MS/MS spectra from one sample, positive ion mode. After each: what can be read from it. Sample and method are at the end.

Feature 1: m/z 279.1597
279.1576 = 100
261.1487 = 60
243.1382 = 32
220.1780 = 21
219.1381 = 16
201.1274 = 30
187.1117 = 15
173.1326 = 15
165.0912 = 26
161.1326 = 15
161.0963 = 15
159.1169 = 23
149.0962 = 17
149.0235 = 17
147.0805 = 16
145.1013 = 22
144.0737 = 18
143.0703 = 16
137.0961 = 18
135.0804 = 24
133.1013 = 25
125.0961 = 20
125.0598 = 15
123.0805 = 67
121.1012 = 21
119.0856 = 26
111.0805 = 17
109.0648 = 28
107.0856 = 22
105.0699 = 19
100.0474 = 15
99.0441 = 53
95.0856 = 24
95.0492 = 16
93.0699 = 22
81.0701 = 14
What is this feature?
Ion formula C16H23O4+; adduct and structure open. (p = 1.00). Retention time: 7.5 min.
Peaks:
  81.0701: C6H9+
  93.0699: C7H9+
  95.0492: C6H7O+
  95.0856: C7H11+
  99.0441: C5H7O2+
  105.0699: C8H9+
  107.0856: C8H11+
  109.0648: C7H9O+
  111.0805: C7H11O+
  119.0856: C9H11+
  125.0598: C7H9O2+
  125.0961: C8H13O+
  137.0961: C9H13O+
  143.0703: C7H11O3+
  147.0805: C10H11O+
  149.0235: C8H5O3+
  159.1169: C12H15+
  161.0963: C11H13O+
  161.1326: C12H17+
  165.0912: C10H13O2+
  173.1326: C13H17+
  187.1117: C13H15O+
  201.1274: C14H17O+
  219.1381: C14H19O2+
  243.1382: C16H19O2+
  261.1487: C16H21O3+
  279.1576: C16H23O4+ precursor

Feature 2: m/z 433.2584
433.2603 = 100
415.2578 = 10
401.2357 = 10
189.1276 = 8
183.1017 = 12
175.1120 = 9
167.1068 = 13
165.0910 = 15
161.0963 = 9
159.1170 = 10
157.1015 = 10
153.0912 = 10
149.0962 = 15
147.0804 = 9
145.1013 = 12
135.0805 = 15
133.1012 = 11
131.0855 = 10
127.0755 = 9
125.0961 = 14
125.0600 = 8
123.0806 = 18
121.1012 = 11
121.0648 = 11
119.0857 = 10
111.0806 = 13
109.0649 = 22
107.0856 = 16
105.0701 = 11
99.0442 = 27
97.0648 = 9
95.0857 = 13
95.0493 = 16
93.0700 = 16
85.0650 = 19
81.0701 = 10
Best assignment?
Ion formula C25H37O6+; adduct and structure open. (p = 0.91). Retention time: 7.6 min.
Peaks:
  81.0701: C6H9+
  85.0650: C5H9O+
  93.0700: C7H9+
  95.0493: C6H7O+
  95.0857: C7H11+
  97.0648: C6H9O+
  99.0442: C5H7O2+
  105.0701: C8H9+
  107.0856: C8H11+
  109.0649: C7H9O+
  111.0806: C7H11O+
  119.0857: C9H11+
  121.0648: C8H9O+
  125.0600: C7H9O2+
  125.0961: C8H13O+
  127.0755: C7H11O2+
  131.0855: C10H11+
  147.0804: C10H11O+
  153.0912: C9H13O2+
  157.1015: C12H13+
  159.1170: C12H15+
  161.0963: C11H13O+
  165.0910: C10H13O2+
  167.1068: C10H15O2+
  175.1120: C12H15O+
  183.1017: C10H15O3+
  189.1276: C13H17O+
  433.2603: C25H37O6+ precursor

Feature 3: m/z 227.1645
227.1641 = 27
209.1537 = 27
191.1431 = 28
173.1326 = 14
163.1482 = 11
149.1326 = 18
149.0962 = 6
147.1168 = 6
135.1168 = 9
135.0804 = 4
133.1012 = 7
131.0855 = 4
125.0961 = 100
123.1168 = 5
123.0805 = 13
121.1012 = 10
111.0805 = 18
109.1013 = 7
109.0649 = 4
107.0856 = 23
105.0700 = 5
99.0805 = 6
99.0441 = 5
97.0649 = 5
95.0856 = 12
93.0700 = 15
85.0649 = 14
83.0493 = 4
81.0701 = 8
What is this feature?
Ion formula C13H23O3+; adduct and structure open. (p = 1.00). Retention time: 7.6 min.
Peaks:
  81.0701: C6H9+
  83.0493: C5H7O+
  85.0649: C5H9O+
  93.0700: C7H9+
  95.0856: C7H11+
  97.0649: C6H9O+
  99.0441: C5H7O2+
  99.0805: C6H11O+
  105.0700: C8H9+
  107.0856: C8H11+
  109.0649: C7H9O+
  109.1013: C8H13+
  111.0805: C7H11O+
  123.1168: C9H15+
  125.0961: C8H13O+
  131.0855: C10H11+
  135.1168: C10H15+
  147.1168: C11H15+
  149.1326: C11H17+
  163.1482: C12H19+
  173.1326: C13H17+
  191.1431: C13H19O+
  209.1537: C13H21O2+
  227.1641: C13H23O3+ precursor

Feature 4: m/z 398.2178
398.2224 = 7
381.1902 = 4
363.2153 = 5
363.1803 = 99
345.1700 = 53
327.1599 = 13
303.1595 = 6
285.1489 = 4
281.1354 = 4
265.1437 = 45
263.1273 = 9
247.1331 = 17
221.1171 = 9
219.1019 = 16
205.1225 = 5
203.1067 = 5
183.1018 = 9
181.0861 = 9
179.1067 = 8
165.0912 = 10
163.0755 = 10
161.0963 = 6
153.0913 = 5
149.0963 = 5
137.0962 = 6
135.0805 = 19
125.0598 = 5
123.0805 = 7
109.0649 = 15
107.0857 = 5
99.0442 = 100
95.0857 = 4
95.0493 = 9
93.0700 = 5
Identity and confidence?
Likely formula C20H28O7 ([M+NH4]+, ion C20H32NO7+). (p = 0.98). Retention time: 7.6 min.
Peaks:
  93.0700: C7H9+
  95.0493: C6H7O+
  95.0857: C7H11+
  99.0442: C5H7O2+
  107.0857: C8H11+
  109.0649: C7H9O+
  125.0598: C7H9O2+
  137.0962: C9H13O+
  153.0913: C9H13O2+
  161.0963: C11H13O+
  163.0755: C10H11O2+
  165.0912: C10H13O2+
  179.1067: C11H15O2+
  181.0861: C10H13O3+
  183.1018: C10H15O3+
  203.1067: C13H15O2+
  205.1225: C13H17O2+
  219.1019: C13H15O3+
  221.1171: C13H17O3+
  247.1331: C15H19O3+
  263.1273: C15H19O4+
  265.1437: C15H21O4+
  285.1489: C18H21O3+
  303.1595: C18H23O4+
  327.1599: C20H23O4+
  345.1700: C20H25O5+
  363.1803: C20H27O6+
  381.1902: C20H29O7+

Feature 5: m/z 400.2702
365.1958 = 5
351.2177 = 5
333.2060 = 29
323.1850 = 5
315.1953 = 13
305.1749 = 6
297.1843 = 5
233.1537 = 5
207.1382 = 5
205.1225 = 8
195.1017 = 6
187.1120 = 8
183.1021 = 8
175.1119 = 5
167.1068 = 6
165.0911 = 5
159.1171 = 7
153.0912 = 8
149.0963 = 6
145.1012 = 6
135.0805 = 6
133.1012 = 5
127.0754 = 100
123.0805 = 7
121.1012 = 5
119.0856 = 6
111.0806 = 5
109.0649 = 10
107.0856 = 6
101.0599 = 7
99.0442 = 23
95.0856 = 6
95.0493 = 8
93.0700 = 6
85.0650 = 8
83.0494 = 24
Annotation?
Likely formula C21H34O6 ([M+NH4]+, ion C21H38NO6+). (p = 0.93). Retention time: 7.7 min.
Peaks:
  83.0494: C5H7O+
  85.0650: C5H9O+
  93.0700: C7H9+
  95.0493: C6H7O+
  95.0856: C7H11+
  99.0442: C5H7O2+
  101.0599: C5H9O2+
  107.0856: C8H11+
  109.0649: C7H9O+
  111.0806: C7H11O+
  119.0856: C9H11+
  127.0754: C7H11O2+
  153.0912: C9H13O2+
  159.1171: C12H15+
  165.0911: C10H13O2+
  167.1068: C10H15O2+
  175.1119: C12H15O+
  183.1021: C10H15O3+
  187.1120: C13H15O+
  195.1017: C11H15O3+
  205.1225: C13H17O2+
  207.1382: C13H19O2+
  297.1843: C20H25O2+
  305.1749: C18H25O4+
  315.1953: C20H27O3+
  323.1850: C18H27O5+
  333.2060: C20H29O4+
  351.2177: C20H31O5+

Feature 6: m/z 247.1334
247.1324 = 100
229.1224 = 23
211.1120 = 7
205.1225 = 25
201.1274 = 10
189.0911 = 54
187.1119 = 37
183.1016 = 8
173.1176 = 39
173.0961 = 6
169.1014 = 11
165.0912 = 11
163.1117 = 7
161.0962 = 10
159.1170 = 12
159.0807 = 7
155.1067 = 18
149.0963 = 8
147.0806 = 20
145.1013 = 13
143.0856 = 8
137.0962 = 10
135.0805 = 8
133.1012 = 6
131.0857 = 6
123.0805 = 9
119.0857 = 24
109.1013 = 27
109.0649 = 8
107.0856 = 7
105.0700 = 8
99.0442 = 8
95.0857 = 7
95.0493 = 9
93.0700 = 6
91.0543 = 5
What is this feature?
Ion formula C15H19O3+; adduct and structure open. (p = 1.00). Retention time: 7.7 min.
Peaks:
  91.0543: C7H7+
  93.0700: C7H9+
  95.0493: C6H7O+
  95.0857: C7H11+
  99.0442: C5H7O2+
  105.0700: C8H9+
  107.0856: C8H11+
  109.0649: C7H9O+
  109.1013: C8H13+
  119.0857: C9H11+
  131.0857: C10H11+
  137.0962: C9H13O+
  143.0856: C11H11+
  147.0806: C10H11O+
  155.1067: C9H15O2+
  159.0807: C11H11O+
  159.1170: C12H15+
  161.0962: C11H13O+
  163.1117: C11H15O+
  165.0912: C10H13O2+
  169.1014: C13H13+
  173.0961: C12H13O+
  183.1016: C10H15O3+
  187.1119: C13H15O+
  189.0911: C12H13O2+
  201.1274: C14H17O+
  205.1225: C13H17O2+
  211.1120: C15H15O+
  229.1224: C15H17O2+
  247.1324: C15H19O3+ precursor

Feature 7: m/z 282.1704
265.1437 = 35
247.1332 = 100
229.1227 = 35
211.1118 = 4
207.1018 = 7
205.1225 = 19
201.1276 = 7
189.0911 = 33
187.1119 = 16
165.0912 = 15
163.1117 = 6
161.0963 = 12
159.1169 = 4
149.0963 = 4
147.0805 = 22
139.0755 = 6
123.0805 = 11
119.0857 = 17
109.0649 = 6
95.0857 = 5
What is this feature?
Likely formula C15H20O4 ([M+NH4]+, ion C15H24NO4+). (p = 0.99). Retention time: 7.7 min.
Peaks:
  95.0857: C7H11+
  109.0649: C7H9O+
  119.0857: C9H11+
  139.0755: C8H11O2+
  147.0805: C10H11O+
  159.1169: C12H15+
  161.0963: C11H13O+
  163.1117: C11H15O+
  165.0912: C10H13O2+
  187.1119: C13H15O+
  189.0911: C12H13O2+
  201.1276: C14H17O+
  205.1225: C13H17O2+
  207.1018: C12H15O3+
  211.1118: C15H15O+
  229.1227: C15H17O2+
  247.1332: C15H19O3+
  265.1437: C15H21O4+

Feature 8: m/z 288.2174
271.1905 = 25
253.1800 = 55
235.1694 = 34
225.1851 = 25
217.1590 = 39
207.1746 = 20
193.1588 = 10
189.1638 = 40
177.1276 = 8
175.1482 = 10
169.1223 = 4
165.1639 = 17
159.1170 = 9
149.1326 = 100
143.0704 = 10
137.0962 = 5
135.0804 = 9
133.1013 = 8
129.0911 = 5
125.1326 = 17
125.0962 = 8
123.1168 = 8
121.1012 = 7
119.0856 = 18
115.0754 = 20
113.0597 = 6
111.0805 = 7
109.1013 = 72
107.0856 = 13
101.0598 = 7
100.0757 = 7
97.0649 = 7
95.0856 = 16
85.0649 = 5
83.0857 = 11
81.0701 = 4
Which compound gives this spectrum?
Ion formula C15H30NO4+; adduct and structure open. (p = 1.00). Retention time: 7.7 min.
Peaks:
  81.0701: C6H9+
  83.0857: C6H11+
  85.0649: C5H9O+
  95.0856: C7H11+
  97.0649: C6H9O+
  101.0598: C5H9O2+
  107.0856: C8H11+
  109.1013: C8H13+
  111.0805: C7H11O+
  113.0597: C6H9O2+
  115.0754: C6H11O2+
  119.0856: C9H11+
  123.1168: C9H15+
  125.0962: C8H13O+
  125.1326: C9H17+
  129.0911: C7H13O2+
  137.0962: C9H13O+
  143.0704: C7H11O3+
  149.1326: C11H17+
  159.1170: C12H15+
  165.1639: C12H21+
  169.1223: C10H17O2+
  175.1482: C13H19+
  177.1276: C12H17O+
  189.1638: C14H21+
  193.1588: C13H21O+
  207.1746: C14H23O+
  217.1590: C15H21O+
  225.1851: C14H25O2+
  235.1694: C15H23O2+
  253.1800: C15H25O3+
  271.1905: C15H27O4+

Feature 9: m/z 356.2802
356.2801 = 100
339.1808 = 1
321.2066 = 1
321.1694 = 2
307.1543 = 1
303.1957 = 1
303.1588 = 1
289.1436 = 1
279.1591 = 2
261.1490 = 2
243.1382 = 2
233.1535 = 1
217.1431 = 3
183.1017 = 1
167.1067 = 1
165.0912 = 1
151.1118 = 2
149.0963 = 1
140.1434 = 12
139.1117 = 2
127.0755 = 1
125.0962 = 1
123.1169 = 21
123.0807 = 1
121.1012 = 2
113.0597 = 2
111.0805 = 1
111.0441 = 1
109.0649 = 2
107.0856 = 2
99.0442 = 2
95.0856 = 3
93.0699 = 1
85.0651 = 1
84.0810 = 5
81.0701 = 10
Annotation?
Likely formula C20H37NO4 ([M+H]+, ion C20H38NO4+). Likely class: Fatty Acyls. (p = 0.94). Retention time: 7.7 min.
Peaks:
  81.0701: C6H9+
  84.0810: C5H10N+
  85.0651: C5H9O+
  93.0699: C7H9+
  95.0856: C7H11+
  99.0442: C5H7O2+
  107.0856: C8H11+
  109.0649: C7H9O+
  111.0441: C6H7O2+
  111.0805: C7H11O+
  113.0597: C6H9O2+
  123.1169: C9H15+
  125.0962: C8H13O+
  127.0755: C7H11O2+
  139.1117: C9H15O+
  140.1434: C9H18N+
  151.1118: C10H15O+
  165.0912: C10H13O2+
  167.1067: C10H15O2+
  183.1017: C10H15O3+
  217.1431: C11H21O4+
  356.2801: C20H38NO4+ precursor

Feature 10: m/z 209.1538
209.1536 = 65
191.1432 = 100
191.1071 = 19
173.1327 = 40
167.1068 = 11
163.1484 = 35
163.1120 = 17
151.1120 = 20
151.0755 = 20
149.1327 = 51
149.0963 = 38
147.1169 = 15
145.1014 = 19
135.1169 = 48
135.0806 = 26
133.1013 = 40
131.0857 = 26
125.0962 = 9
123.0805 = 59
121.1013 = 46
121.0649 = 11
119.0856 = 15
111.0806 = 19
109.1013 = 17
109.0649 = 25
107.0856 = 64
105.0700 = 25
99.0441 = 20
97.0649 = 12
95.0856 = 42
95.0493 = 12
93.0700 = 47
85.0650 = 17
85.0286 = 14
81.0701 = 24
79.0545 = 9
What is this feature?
Ion formula C13H21O2+; adduct and structure open. (p = 1.00). Retention time: 7.8 min.
Peaks:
  79.0545: C6H7+
  81.0701: C6H9+
  85.0286: C4H5O2+
  85.0650: C5H9O+
  93.0700: C7H9+
  95.0493: C6H7O+
  95.0856: C7H11+
  97.0649: C6H9O+
  99.0441: C5H7O2+
  105.0700: C8H9+
  107.0856: C8H11+
  109.0649: C7H9O+
  109.1013: C8H13+
  111.0806: C7H11O+
  119.0856: C9H11+
  121.0649: C8H9O+
  125.0962: C8H13O+
  131.0857: C10H11+
  135.1169: C10H15+
  147.1169: C11H15+
  149.1327: C11H17+
  151.0755: C9H11O2+
  151.1120: C10H15O+
  163.1120: C11H15O+
  163.1484: C12H19+
  167.1068: C10H15O2+
  173.1327: C13H17+
  191.1432: C13H19O+
  209.1536: C13H21O2+ precursor

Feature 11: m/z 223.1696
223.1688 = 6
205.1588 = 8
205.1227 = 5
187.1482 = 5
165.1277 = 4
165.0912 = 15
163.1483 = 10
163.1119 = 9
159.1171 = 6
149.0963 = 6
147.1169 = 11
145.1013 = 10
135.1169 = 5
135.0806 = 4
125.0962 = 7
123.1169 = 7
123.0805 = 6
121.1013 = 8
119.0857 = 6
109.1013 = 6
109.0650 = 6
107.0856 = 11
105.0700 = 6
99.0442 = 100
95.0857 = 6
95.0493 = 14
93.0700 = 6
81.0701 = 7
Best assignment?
Ion formula C14H23O2+; adduct and structure open. (p = 1.00). Retention time: 7.8 min.
Peaks:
  81.0701: C6H9+
  93.0700: C7H9+
  95.0493: C6H7O+
  95.0857: C7H11+
  99.0442: C5H7O2+
  105.0700: C8H9+
  107.0856: C8H11+
  109.0650: C7H9O+
  109.1013: C8H13+
  119.0857: C9H11+
  123.1169: C9H15+
  125.0962: C8H13O+
  135.1169: C10H15+
  147.1169: C11H15+
  159.1171: C12H15+
  163.1119: C11H15O+
  163.1483: C12H19+
  165.0912: C10H13O2+
  165.1277: C11H17O+
  187.1482: C14H19+
  205.1588: C14H21O+
  223.1688: C14H23O2+ precursor

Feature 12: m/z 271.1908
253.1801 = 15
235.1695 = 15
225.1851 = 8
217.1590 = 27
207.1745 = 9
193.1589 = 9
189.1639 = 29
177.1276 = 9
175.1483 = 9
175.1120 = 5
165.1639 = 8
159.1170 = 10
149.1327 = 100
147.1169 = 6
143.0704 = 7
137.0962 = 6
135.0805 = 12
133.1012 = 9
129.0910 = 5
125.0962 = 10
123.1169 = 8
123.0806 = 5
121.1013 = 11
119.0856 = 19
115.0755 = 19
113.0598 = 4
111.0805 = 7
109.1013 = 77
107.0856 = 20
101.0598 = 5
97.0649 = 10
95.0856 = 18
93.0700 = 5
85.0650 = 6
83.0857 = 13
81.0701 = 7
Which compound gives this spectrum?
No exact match. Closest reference: Verrucarol, CC1=CC2OC3CC(O)C(C)(C2(CO)CC1)C31CO1 ([M+H]+ 267.1591), shifted by +4.0313 (+H4). Formula C15H26O4, [M+H]+. Treat the relationship as a lead only. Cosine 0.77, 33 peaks. Retention time: 7.8 min.
Peaks:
  81.0701: C6H9+
  83.0857: C6H11+
  93.0700: C7H9+
  95.0856: C7H11+
  97.0649: C6H9O+
  107.0856: C8H11+
  109.1013: C8H13+
  119.0856: C9H11+
  123.1169: C9H15+
  125.0962: C8H13O+
  137.0962: C9H13O+
  147.1169: C11H15+
  149.1327: C11H17+
  159.1170: C12H15+
  165.1639: C12H21+
  175.1120: C12H15O+
  175.1483: C13H19+
  177.1276: C12H17O+
  189.1639: C14H21+
  193.1589: C13H21O+
  207.1745: C14H23O+
  217.1590: C15H21O+
  235.1695: C15H23O2+
  253.1801: C15H25O3+

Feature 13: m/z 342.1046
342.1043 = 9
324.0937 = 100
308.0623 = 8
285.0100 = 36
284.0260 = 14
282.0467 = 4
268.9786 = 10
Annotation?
No annotation. Retention time: 7.8 min.

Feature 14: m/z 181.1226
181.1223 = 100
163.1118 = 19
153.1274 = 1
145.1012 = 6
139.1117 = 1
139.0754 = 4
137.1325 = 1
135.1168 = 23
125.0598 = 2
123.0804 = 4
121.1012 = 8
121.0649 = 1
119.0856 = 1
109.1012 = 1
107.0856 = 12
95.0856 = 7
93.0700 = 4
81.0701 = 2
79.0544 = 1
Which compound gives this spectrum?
C11H16O2, seen as [M+H]+. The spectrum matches Dihydroactinidiolide, CC1(C)CCCC2(C)OC(=O)C=C12 (MSI level 2). Retention time: 7.9 min.
Peaks:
  79.0544: C6H7+
  81.0701: C6H9+
  93.0700: C7H9+
  95.0856: C7H11+
  107.0856: C8H11+
  109.1012: C8H13+
  119.0856: C9H11+
  121.0649: C8H9O+
  125.0598: C7H9O2+
  135.1168: C10H15+
  137.1325: C10H17+
  139.0754: C8H11O2+
  153.1274: C10H17O+
  163.1118: C11H15O+
  181.1223: C11H17O2+ precursor

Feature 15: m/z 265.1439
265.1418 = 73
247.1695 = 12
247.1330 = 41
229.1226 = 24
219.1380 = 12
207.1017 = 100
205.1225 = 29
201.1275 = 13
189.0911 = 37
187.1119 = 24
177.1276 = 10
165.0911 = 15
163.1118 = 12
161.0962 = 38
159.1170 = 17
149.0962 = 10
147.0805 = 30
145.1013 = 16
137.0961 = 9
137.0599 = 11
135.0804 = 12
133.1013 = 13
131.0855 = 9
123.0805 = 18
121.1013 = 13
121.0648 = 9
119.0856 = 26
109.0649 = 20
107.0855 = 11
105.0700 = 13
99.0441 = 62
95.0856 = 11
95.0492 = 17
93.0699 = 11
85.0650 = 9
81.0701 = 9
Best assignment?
No confident match or formula. Retention time: 7.9 min.

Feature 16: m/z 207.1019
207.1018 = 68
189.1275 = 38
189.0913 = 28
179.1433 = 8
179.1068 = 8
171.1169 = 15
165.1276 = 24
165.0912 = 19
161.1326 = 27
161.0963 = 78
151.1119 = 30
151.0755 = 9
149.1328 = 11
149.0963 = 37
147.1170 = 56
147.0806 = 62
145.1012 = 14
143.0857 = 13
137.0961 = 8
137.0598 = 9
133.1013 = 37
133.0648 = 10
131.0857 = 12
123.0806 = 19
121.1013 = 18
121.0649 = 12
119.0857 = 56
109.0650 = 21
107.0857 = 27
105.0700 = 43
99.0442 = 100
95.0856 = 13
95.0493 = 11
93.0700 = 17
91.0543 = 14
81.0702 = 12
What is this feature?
Ion formula C12H15O3+; adduct and structure open. (p = 1.00). Retention time: 7.9 min.
Peaks:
  81.0702: C6H9+
  91.0543: C7H7+
  93.0700: C7H9+
  95.0493: C6H7O+
  95.0856: C7H11+
  99.0442: C5H7O2+
  105.0700: C8H9+
  107.0857: C8H11+
  109.0650: C7H9O+
  119.0857: C9H11+
  121.0649: C8H9O+
  131.0857: C10H11+
  133.0648: C9H9O+
  137.0598: C8H9O2+
  137.0961: C9H13O+
  143.0857: C11H11+
  147.0806: C10H11O+
  151.0755: C9H11O2+
  151.1119: C10H15O+
  161.0963: C11H13O+
  165.0912: C10H13O2+
  179.1068: C11H15O2+
  189.0913: C12H13O2+
  207.1018: C12H15O3+ precursor

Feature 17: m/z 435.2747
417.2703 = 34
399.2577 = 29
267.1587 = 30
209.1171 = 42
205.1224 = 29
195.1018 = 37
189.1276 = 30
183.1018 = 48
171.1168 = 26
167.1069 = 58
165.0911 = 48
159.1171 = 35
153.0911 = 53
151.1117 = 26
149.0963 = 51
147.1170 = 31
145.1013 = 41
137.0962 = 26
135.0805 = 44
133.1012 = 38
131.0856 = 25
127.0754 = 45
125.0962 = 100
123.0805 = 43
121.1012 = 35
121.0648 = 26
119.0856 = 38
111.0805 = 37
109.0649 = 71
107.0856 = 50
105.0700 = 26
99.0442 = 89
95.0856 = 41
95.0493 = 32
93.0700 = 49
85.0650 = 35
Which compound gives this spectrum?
Ion formula C25H39O6+; adduct and structure open. (p = 0.99). Retention time: 7.9 min.
Peaks:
  85.0650: C5H9O+
  93.0700: C7H9+
  95.0493: C6H7O+
  95.0856: C7H11+
  99.0442: C5H7O2+
  105.0700: C8H9+
  107.0856: C8H11+
  109.0649: C7H9O+
  111.0805: C7H11O+
  119.0856: C9H11+
  121.0648: C8H9O+
  125.0962: C8H13O+
  127.0754: C7H11O2+
  131.0856: C10H11+
  137.0962: C9H13O+
  147.1170: C11H15+
  151.1117: C10H15O+
  153.0911: C9H13O2+
  159.1171: C12H15+
  165.0911: C10H13O2+
  167.1069: C10H15O2+
  171.1168: C13H15+
  183.1018: C10H15O3+
  189.1276: C13H17O+
  195.1018: C11H15O3+
  205.1224: C13H17O2+
  209.1171: C12H17O3+
  267.1587: C15H23O4+

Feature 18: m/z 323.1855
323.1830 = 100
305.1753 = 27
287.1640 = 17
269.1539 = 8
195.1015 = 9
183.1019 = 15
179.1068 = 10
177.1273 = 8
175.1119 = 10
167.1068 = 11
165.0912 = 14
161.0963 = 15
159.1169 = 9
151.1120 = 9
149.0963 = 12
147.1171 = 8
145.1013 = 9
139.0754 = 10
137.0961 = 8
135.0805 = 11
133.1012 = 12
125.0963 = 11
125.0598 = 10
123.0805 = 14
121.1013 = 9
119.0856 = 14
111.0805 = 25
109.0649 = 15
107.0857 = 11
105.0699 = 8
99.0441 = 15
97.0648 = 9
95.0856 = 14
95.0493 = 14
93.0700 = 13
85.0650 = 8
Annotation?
Not annotated. Retention time: 8.0 min.

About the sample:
Source given for the study: environmental samples
MS platform: Q Exactive
Preparation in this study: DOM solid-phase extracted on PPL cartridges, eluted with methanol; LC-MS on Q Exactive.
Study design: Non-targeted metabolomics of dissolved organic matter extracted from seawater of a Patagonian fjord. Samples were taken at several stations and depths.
Sample metadata: extract: PPL solid-phase extraction, methanol; material: seawater dissolved organic matter (PPL extract); setting: water depth 12 m
Project: DOM - Patagonia Fjord
Tags: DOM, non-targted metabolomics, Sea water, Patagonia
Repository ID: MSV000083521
